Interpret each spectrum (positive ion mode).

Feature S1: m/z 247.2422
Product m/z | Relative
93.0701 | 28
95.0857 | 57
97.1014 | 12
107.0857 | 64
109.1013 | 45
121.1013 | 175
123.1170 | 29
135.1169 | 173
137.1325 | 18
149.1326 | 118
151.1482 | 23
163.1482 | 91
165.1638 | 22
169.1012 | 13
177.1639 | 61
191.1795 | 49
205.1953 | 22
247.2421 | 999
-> The ion is C18H31+. (p = 1.00). RT 28.2 min.
Annotated peaks: m/z 247.2421 C18H31+ precursor | m/z 205.1953 C15H25+ | m/z 191.1795 C14H23+ | m/z 177.1639 C13H21+ | m/z 165.1638 C12H21+ | m/z 163.1482 C12H19+ | m/z 151.1482 C11H19+ | m/z 149.1326 C11H17+ | m/z 137.1325 C10H17+ | m/z 135.1169 C10H15+ | m/z 123.1170 C9H15+ | m/z 121.1013 C9H13+ | m/z 109.1013 C8H13+ | m/z 107.0857 C8H11+ | m/z 97.1014 C7H13+ | m/z 95.0857 C7H11+ | m/z 93.0701 C7H9+

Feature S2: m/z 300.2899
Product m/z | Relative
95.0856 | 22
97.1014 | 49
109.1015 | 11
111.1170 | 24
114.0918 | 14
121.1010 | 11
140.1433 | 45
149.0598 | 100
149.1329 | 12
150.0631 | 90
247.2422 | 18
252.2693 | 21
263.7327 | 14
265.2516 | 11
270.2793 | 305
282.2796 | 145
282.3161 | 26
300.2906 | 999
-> Ion C18H38NO2+, likely [M+H]+ of C18H37NO2; structure open. (p = 0.84). RT 28.2 min.
Annotated peaks: m/z 300.2906 C18H38NO2+ precursor | m/z 282.2796 C18H36NO+ | m/z 270.2793 C17H36NO+ | m/z 252.2693 C17H34N+ | m/z 247.2422 C18H31+ | m/z 140.1433 C9H18N+ | m/z 114.0918 C6H12NO+ | m/z 111.1170 C8H15+ | m/z 97.1014 C7H13+ | m/z 95.0856 C7H11+

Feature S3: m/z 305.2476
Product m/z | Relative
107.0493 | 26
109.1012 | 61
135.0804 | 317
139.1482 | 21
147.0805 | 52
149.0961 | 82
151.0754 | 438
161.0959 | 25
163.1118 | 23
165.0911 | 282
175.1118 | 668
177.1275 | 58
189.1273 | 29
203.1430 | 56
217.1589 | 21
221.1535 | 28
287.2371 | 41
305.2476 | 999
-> The ion is C20H33O2+. (p = 1.00). RT 27.8 min.
Annotated peaks: m/z 305.2476 C20H33O2+ precursor | m/z 287.2371 C20H31O+ | m/z 221.1535 C14H21O2+ | m/z 203.1430 C14H19O+ | m/z 189.1273 C13H17O+ | m/z 177.1275 C12H17O+ | m/z 175.1118 C12H15O+ | m/z 165.0911 C10H13O2+ | m/z 151.0754 C9H11O2+ | m/z 149.0961 C10H13O+ | m/z 147.0805 C10H11O+ | m/z 135.0804 C9H11O+ | m/z 109.1012 C8H13+

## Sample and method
Sample origin: Homo sapiens
MS platform: LTQ Orbitrap Velos
Method: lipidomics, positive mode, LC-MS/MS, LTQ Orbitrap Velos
Time: 36 h
Treatment: mock infection
Material: primary human airway epithelial cells
Extract: MPLEx chloroform/methanol, lipid phase
Study: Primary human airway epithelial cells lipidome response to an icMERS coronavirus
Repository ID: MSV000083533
